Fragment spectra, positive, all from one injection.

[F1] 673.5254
m/z:184.073 | h:523 | ann:C5H15NO4P+
m/z:335.132 | h:37
m/z:336.133 | h:66
m/z:574.398 | h:24
m/z:673.528 | h:999 | ann:C37H74N2O6P+ precursor
Lipid: SM 32:2;O2 (C37H73N2O6P, [M+H]+). Only the total of carbons and double bonds is known. Observed at 271 s.

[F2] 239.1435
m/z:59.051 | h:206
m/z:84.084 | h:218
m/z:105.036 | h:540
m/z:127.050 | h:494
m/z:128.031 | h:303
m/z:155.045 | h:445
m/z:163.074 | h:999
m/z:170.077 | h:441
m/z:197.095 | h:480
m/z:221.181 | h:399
Not annotated. Observed at 183 s.

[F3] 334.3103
m/z:81.071 | h:82 | ann:C6H9+
m/z:95.088 | h:81
m/z:109.103 | h:44 | ann:C8H13+
m/z:121.104 | h:60
m/z:123.118 | h:42 | ann:C9H15+
m/z:163.149 | h:43 | ann:C12H19+
m/z:289.292 | h:61 | ann:C21H37+ (CH3NO lost)
m/z:299.273 | h:50 | ann:C22H35+ (H2O + NH3 lost)
m/z:317.283 | h:417 | ann:C22H37O+ (NH3 lost)
m/z:334.310 | h:999 | ann:C22H40NO+ precursor
The ion is C22H40NO+. Estimated probability 0.99. Observed at 196 s.

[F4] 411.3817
m/z:67.057 | h:71
m/z:74.098 | h:33
m/z:88.112 | h:59
m/z:109.102 | h:669 | ann:C8H13+
m/z:127.113 | h:140 | ann:C8H15O+
m/z:267.270 | h:51 | ann:C18H35O+
m/z:338.343 | h:69
m/z:393.375 | h:162 | ann:C26H49O2+ (H2O lost)
m/z:411.384 | h:999 | ann:C26H51O3+ precursor
The ion is C26H51O3+. Class: Fatty Acyls. Estimated probability 1.00. Observed at 272 s.

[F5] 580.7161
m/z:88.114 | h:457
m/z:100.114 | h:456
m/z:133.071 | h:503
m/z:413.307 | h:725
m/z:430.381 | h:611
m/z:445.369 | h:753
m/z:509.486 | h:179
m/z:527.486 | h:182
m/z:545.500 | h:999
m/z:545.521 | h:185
No confident match or formula. Observed at 326 s.

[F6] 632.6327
m/z:252.269 | h:31 | ann:C17H34N+
m/z:264.270 | h:451 | ann:C18H34N+
m/z:282.277 | h:31
m/z:368.389 | h:36 | ann:C24H50NO+
m/z:614.625 | h:106 | ann:C42H80NO+ (H2O lost)
m/z:632.635 | h:999 | ann:C42H82NO2+ precursor
Head-group and chain ions give ceramide: Cer 18:1;O2/24:0, C42H83NO3, [M+H-H2O]+. Double-bond positions are not determined. Observed at 621 s.

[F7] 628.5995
m/z:262.253 | h:133 | ann:C18H32N+
m/z:264.269 | h:184 | ann:C18H34N+
m/z:280.263 | h:39 | ann:C18H34NO+
m/z:411.347 | h:37
m/z:439.378 | h:25
m/z:593.540 | h:55
m/z:598.583 | h:24
m/z:610.586 | h:51
m/z:610.607 | h:24
m/z:628.604 | h:999 | ann:C42H78NO2+ precursor
The ion is C42H78NO2+. Estimated probability 0.99. Observed at 486 s.

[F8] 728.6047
m/z:264.268 | h:320 | ann:C18H34N+
m/z:338.280 | h:72
m/z:390.275 | h:43
m/z:391.281 | h:57
m/z:530.528 | h:77 | ann:C36H68NO+
m/z:548.538 | h:443 | ann:C36H70NO2+
m/z:566.552 | h:123 | ann:C36H72NO3+
m/z:587.534 | h:312
m/z:710.590 | h:999 | ann:C42H80NO7+ (H2O lost)
m/z:728.600 | h:449 | ann:C42H82NO8+ precursor
Lipid: HexCer 18:1;O2/18:0 (C42H81NO8, [M+H]+). Observed at 407 s.

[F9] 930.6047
m/z:653.548 | h:999
m/z:913.580 | h:164 | ann:C49H86O13P+ (NH3 lost)
m/z:930.595 | h:359
Level 3: PI 40:5 | C49H85O13P | [M+NH4]+. Observed at 353 s.

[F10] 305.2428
m/z:96.957 | h:10
m/z:113.060 | h:103 | ann:C6H9O2+
m/z:114.063 | h:41
m/z:158.009 | h:13
m/z:184.972 | h:14
m/z:206.122 | h:5
m/z:222.067 | h:10
m/z:305.247 | h:999 | ann:C18H34NaO2+ precursor
The ion is C18H34NaO2+. Another ion of the same compound would help confirm this. Estimated probability 0.92. Observed at 183 s.

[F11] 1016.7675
m/z:385.275 | h:33 | ann:C25H37O3+
m/z:671.505 | h:247 | ann:C45H67O4+
m/z:695.504 | h:131 | ann:C47H67O4+
m/z:999.747 | h:47 | ann:C67H99O6+ (NH3 lost)
m/z:1016.771 | h:999 | ann:C67H102NO6+ precursor
Ion C67H102NO6+, likely [M+NH4]+ of C67H98O6; structure open. Class: Glycerolipids. Estimated probability 0.99. Observed at 582 s.

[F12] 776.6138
m/z:184.074 | h:154 | ann:C5H15NO4P+
m/z:385.274 | h:12
m/z:439.205 | h:10
m/z:551.328 | h:21
m/z:591.369 | h:15
m/z:607.377 | h:8
m/z:607.400 | h:10
m/z:663.452 | h:47
m/z:733.524 | h:10
m/z:776.612 | h:999 | ann:C43H87NO8P+ precursor
[M+H]+ of PC 35:0, C43H86NO8P (rule-based lipid annotation). Observed at 456 s.

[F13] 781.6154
m/z:598.552 | h:140
m/z:722.543 | h:270 | ann:C40H78NNaO6P+ (C3H9N lost)
m/z:764.500 | h:11
m/z:781.618 | h:999 | ann:C43H87N2NaO6P+ precursor
Ion C43H87N2NaO6P+, likely [M+Na]+ of C43H87N2O6P; structure open. Class: Sphingolipids. Estimated probability 0.90. Observed at 428 s.

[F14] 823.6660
m/z:640.598 | h:117
m/z:764.591 | h:239 | ann:C43H84NNaO6P+ (C3H9N lost)
m/z:823.663 | h:999 | ann:C46H93N2NaO6P+ precursor
[M+Na]+ of SM 41:1;O2, C46H93N2O6P. Estimated probability 0.95. Observed at 482 s.

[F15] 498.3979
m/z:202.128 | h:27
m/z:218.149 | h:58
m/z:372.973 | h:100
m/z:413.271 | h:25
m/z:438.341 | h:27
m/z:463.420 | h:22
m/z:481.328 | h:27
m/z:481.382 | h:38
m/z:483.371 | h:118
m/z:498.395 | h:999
Unknown. Observed at 211 s.

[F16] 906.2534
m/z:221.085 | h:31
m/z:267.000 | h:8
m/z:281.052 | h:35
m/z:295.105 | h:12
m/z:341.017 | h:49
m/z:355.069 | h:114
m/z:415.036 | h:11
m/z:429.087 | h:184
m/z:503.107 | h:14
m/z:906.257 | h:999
Unknown. Observed at 563 s.

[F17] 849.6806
m/z:184.074 | h:10
m/z:666.613 | h:101
m/z:762.594 | h:15
m/z:790.497 | h:10
m/z:790.608 | h:192 | ann:C45H86NNaO6P+ (C3H9N lost)
m/z:791.639 | h:15
m/z:849.680 | h:999 | ann:C48H95N2NaO6P+ precursor
[M+Na]+ of SM 43:2;O2, C48H95N2O6P. Estimated probability 0.99. Observed at 482 s.

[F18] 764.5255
m/z:579.534 | h:720 | ann:C37H71O4+
m/z:623.502 | h:951
m/z:764.529 | h:999 | ann:C43H75NO8P+ precursor
phosphatidylethanolamine; PE 38:6; C43H74NO8P; [M+H]+. Sum composition; the individual chains are not resolved. Observed at 374 s.

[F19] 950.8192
m/z:264.270 | h:17 | ann:C18H34N+
m/z:605.549 | h:245 | ann:C39H73O4+
m/z:627.533 | h:35 | ann:C41H71O4+
m/z:629.549 | h:34 | ann:C41H73O4+
m/z:646.649 | h:141 | ann:C43H84NO2+
m/z:649.519 | h:58 | ann:C43H69O4+
m/z:651.533 | h:48 | ann:C43H71O4+
m/z:932.876 | h:53
m/z:933.784 | h:44
m/z:950.817 | h:999 | ann:C61H108NO6+ precursor
The ion is C61H108NO6+. Class: Glycerolipids. Estimated probability 0.99. Observed at 633 s.

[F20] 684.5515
m/z:295.238 | h:40
m/z:313.256 | h:91 | ann:C22H33O+
m/z:337.273 | h:302 | ann:C21H37O3+
m/z:387.291 | h:195 | ann:C25H39O3+
m/z:624.329 | h:160
m/z:625.332 | h:35
m/z:643.289 | h:68
m/z:649.522 | h:283 | ann:C43H69O4+ (H2O + NH3 lost)
m/z:667.527 | h:440 | ann:C43H71O5+ (NH3 lost)
m/z:684.556 | h:999 | ann:C43H74NO5+ precursor
Ion formula probably C43H74NO5+. Observed at 438 s.

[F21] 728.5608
m/z:337.272 | h:93 | ann:C21H37O3+
m/z:339.289 | h:274 | ann:C21H39O3+
m/z:364.261 | h:19 | ann:C18H39NO4P+
m/z:365.304 | h:38 | ann:C23H41O3+
m/z:390.277 | h:144 | ann:C20H41NO4P+
m/z:392.291 | h:39 | ann:C20H43NO4P+
m/z:565.514 | h:24
m/z:579.537 | h:34 | ann:C37H71O4+
m/z:587.538 | h:114 | ann:C39H71O3+
m/z:728.556 | h:999 | ann:C41H79NO7P+ precursor
Ion C41H79NO7P+, likely [M+H]+ of C41H78NO7P; structure open. Estimated probability 0.98. Observed at 433 s.

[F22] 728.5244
m/z:184.073 | h:424 | ann:C5H15NO4P+
m/z:185.078 | h:25
m/z:219.170 | h:21
m/z:728.523 | h:999 | ann:C40H75NO8P+ precursor
Lipid: PC 32:3 (C40H74NO8P, [M+H]+). Observed at 332 s.

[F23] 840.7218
m/z:264.269 | h:193 | ann:C18H34N+
m/z:450.359 | h:48 | ann:C27H48NO4+
m/z:642.653 | h:124 | ann:C44H84NO+
m/z:660.661 | h:439 | ann:C44H86NO2+
m/z:678.675 | h:56 | ann:C44H88NO3+
m/z:763.505 | h:77
m/z:775.540 | h:52
m/z:780.632 | h:56
m/z:793.555 | h:54
m/z:822.717 | h:999 | ann:C50H96NO7+ (H2O lost)
Ion C50H98NO8+, likely [M+H]+ of C50H97NO8; structure open. Class: Sphingolipids. Estimated probability 0.97. Observed at 528 s.

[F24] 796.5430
m/z:184.075 | h:13 | ann:C12H10NO+
m/z:297.276 | h:29
m/z:613.479 | h:67
m/z:652.468 | h:8
m/z:711.536 | h:32
m/z:736.555 | h:20 | ann:C39H79NO9P+ (C3HNa lost)
m/z:737.470 | h:105 | ann:C39H71NaO9P+ (C3H9N lost)
m/z:737.501 | h:22
m/z:738.558 | h:14
m/z:796.548 | h:999 | ann:C42H80NNaO9P+ precursor
[M+Na]+ of PC 34:2;O, C42H80NO9P. Estimated probability 0.91. Observed at 332 s.

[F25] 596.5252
m/z:249.185 | h:78 | ann:C16H25O2+
m/z:277.176 | h:110
m/z:299.258 | h:172 | ann:C18H35O3+
m/z:337.273 | h:123 | ann:C21H37O3+
m/z:463.414 | h:130 | ann:C30H55O3+
m/z:519.478 | h:999 | ann:C34H63O3+ (C2H7NO2 lost)
m/z:547.471 | h:615 | ann:C35H63O4+ (CH7NO lost)
m/z:561.490 | h:257 | ann:C36H65O4+ (H2O + NH3 lost)
m/z:579.498 | h:662 | ann:C36H67O5+ (NH3 lost)
m/z:596.528 | h:883 | ann:C36H70NO5+ precursor
Ion formula probably C36H70NO5+. Estimated probability 0.62. Observed at 435 s.

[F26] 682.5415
m/z:203.180 | h:35 | ann:C15H23+
m/z:269.227 | h:46 | ann:C20H29+
m/z:287.236 | h:31 | ann:C20H31O+
m/z:311.236 | h:27 | ann:C22H31O+
m/z:337.273 | h:263 | ann:C21H37O3+
m/z:361.272 | h:328 | ann:C23H37O3+
m/z:385.276 | h:33 | ann:C25H37O3+
m/z:647.504 | h:215 | ann:C43H67O4+ (H2O + NH3 lost)
m/z:665.517 | h:204 | ann:C43H69O5+ (NH3 lost)
m/z:682.539 | h:999 | ann:C43H72NO5+ precursor
Fragments are those of a diacylglycerol. Mass fits DG 40:8, C43H68O5, as [M+NH4]+. Sum composition; the individual chains are not resolved. Observed at 428 s.

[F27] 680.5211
m/z:129.059 | h:60
m/z:267.201 | h:79
m/z:335.253 | h:128
m/z:359.260 | h:181 | ann:C23H35O3+
m/z:361.275 | h:351 | ann:C23H37O3+
m/z:385.281 | h:69
m/z:645.495 | h:112
m/z:663.462 | h:134
m/z:663.501 | h:175 | ann:C43H67O5+ (NH3 lost)
m/z:680.523 | h:999 | ann:C43H70NO5+ precursor
DG 20:4_20:5, C43H66O5, [M+NH4]+; diacylglycerol by its class-specific fragments. Observed at 404 s.

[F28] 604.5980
m/z:236.239 | h:42 | ann:C16H30N+
m/z:252.266 | h:15
m/z:252.280 | h:15
m/z:264.269 | h:297 | ann:C18H34N+
m/z:282.282 | h:58
m/z:586.589 | h:127 | ann:C40H76NO+ (H2O lost)
m/z:604.602 | h:999 | ann:C40H78NO2+ precursor
Ion C40H78NO2+, likely [M+H-H2O]+ of C40H79NO3; structure open. Estimated probability 0.95. Observed at 509 s.

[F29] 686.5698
m/z:187.148 | h:55 | ann:C14H19+
m/z:295.244 | h:65 | ann:C22H31+
m/z:313.252 | h:81 | ann:C22H33O+
m/z:339.289 | h:366 | ann:C21H39O3+
m/z:365.310 | h:176
m/z:387.296 | h:115
m/z:545.436 | h:50
m/z:651.536 | h:284 | ann:C43H71O4+ (H2O + NH3 lost)
m/z:669.550 | h:705 | ann:C43H73O5+ (NH3 lost)
m/z:686.573 | h:999 | ann:C43H76NO5+ precursor
The ion is C43H76NO5+. Estimated probability 1.00. Observed at 461 s.

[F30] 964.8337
m/z:88.113 | h:999
m/z:619.521 | h:78
m/z:623.507 | h:99 | ann:C41H67O4+
m/z:627.533 | h:45 | ann:C41H71O4+
m/z:648.510 | h:58
m/z:649.512 | h:250
m/z:660.493 | h:99
m/z:947.774 | h:84
m/z:961.724 | h:56
The ion is C62H110NO6+. Class: Glycerolipids. Estimated probability 0.93. Observed at 602 s.

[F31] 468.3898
m/z:89.062 | h:81
m/z:133.088 | h:199
m/z:177.106 | h:82
m/z:239.148 | h:105 | ann:C10H23O6+
m/z:283.175 | h:819 | ann:C12H27O7+
m/z:451.352 | h:90
m/z:451.365 | h:41 | ann:C24H51O7+ (NH3 lost)
m/z:468.387 | h:999 | ann:C24H54NO7+ precursor
The ion is C24H54NO7+. Class: Organooxygen compounds. Estimated probability 1.00. Observed at 451 s.

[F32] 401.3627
m/z:67.056 | h:94
m/z:88.113 | h:109
m/z:89.118 | h:49
m/z:109.102 | h:764 | ann:C8H13+
m/z:127.111 | h:128 | ann:C8H15O+
m/z:239.236 | h:75 | ann:C16H31O+
m/z:341.094 | h:188
m/z:365.341 | h:604 | ann:C24H45O2+ (2 H2O lost)
m/z:383.352 | h:999 | ann:C24H47O3+ (H2O lost)
Ion C24H49O4+, likely [M+H]+ of C24H48O4; structure open. Class: Fatty Acyls. Estimated probability 0.99. Observed at 216 s.

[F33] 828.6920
m/z:184.074 | h:151
m/z:645.484 | h:94
m/z:648.628 | h:421 | ann:C42H82NO3+
m/z:666.638 | h:999 | ann:C42H84NO4+
m/z:768.520 | h:105
m/z:769.482 | h:147
m/z:776.583 | h:69
m/z:785.534 | h:89
m/z:810.678 | h:72 | ann:C48H92NO8+ (H2O lost)
m/z:821.646 | h:200
[M+H-H2O]+ of HexCer 42:0;O4, C48H95NO10. Estimated probability 0.95. Observed at 459 s.

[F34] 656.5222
m/z:267.212 | h:50 | ann:C20H27+
m/z:285.222 | h:69 | ann:C20H29O+
m/z:311.256 | h:58
m/z:335.257 | h:134 | ann:C21H35O3+
m/z:337.274 | h:622 | ann:C21H37O3+
m/z:359.257 | h:92 | ann:C23H35O3+
m/z:591.381 | h:58
m/z:621.486 | h:395 | ann:C41H65O4+ (H2O + NH3 lost)
m/z:639.500 | h:382 | ann:C41H67O5+ (NH3 lost)
m/z:656.528 | h:999 | ann:C41H70NO5+ precursor
Lipid: DG 38:7 (C41H66O5, [M+NH4]+). Sum composition; the individual chains are not resolved. Observed at 412 s.

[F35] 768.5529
m/z:341.305 | h:111 | ann:C21H41O3+
m/z:627.533 | h:999 | ann:C41H71O4+
m/z:768.553 | h:643 | ann:C43H79NO8P+ precursor
The ion is C43H79NO8P+. Class: Glycerophospholipids. Estimated probability 0.99. Observed at 418 s.

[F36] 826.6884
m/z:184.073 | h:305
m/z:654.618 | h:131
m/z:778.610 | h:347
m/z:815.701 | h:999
Not annotated. Observed at 497 s.

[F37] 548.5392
m/z:107.050 | h:29 | ann:C7H7O+
m/z:149.060 | h:54
m/z:252.274 | h:41
m/z:264.268 | h:488 | ann:C18H34N+
m/z:282.279 | h:67 | ann:C18H36NO+
m/z:419.354 | h:104
m/z:475.412 | h:142
m/z:530.532 | h:53 | ann:C36H68NO+ (H2O lost)
m/z:531.343 | h:31
m/z:548.540 | h:999 | ann:C36H70NO2+ precursor
Fragments are those of a ceramide. Mass fits Cer 18:1;O2/18:0, C36H71NO3, as [M+H-H2O]+. Observed at 586 s.

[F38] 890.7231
m/z:285.242 | h:21 | ann:C17H33O3+
m/z:545.457 | h:87 | ann:C35H61O4+
m/z:569.457 | h:127 | ann:C37H61O4+
m/z:571.472 | h:101 | ann:C37H63O4+
m/z:593.456 | h:27 | ann:C39H61O4+
m/z:623.504 | h:73 | ann:C41H67O4+
m/z:645.488 | h:20 | ann:C43H65O4+
m/z:647.503 | h:32 | ann:C43H67O4+
m/z:873.695 | h:70 | ann:C57H93O6+ (NH3 lost)
m/z:890.723 | h:999 | ann:C57H96NO6+ precursor
Lipid: TG 54:9 (C57H92O6, [M+NH4]+). Observed at 577 s.

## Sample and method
Organism or sample type: Rattus norvegicus
Run details: treatment: untrained control; sex: Male; strain: low capacity runner (LCR); method: RP LC-QTOF; material: plasma; time: 4 week of age
Data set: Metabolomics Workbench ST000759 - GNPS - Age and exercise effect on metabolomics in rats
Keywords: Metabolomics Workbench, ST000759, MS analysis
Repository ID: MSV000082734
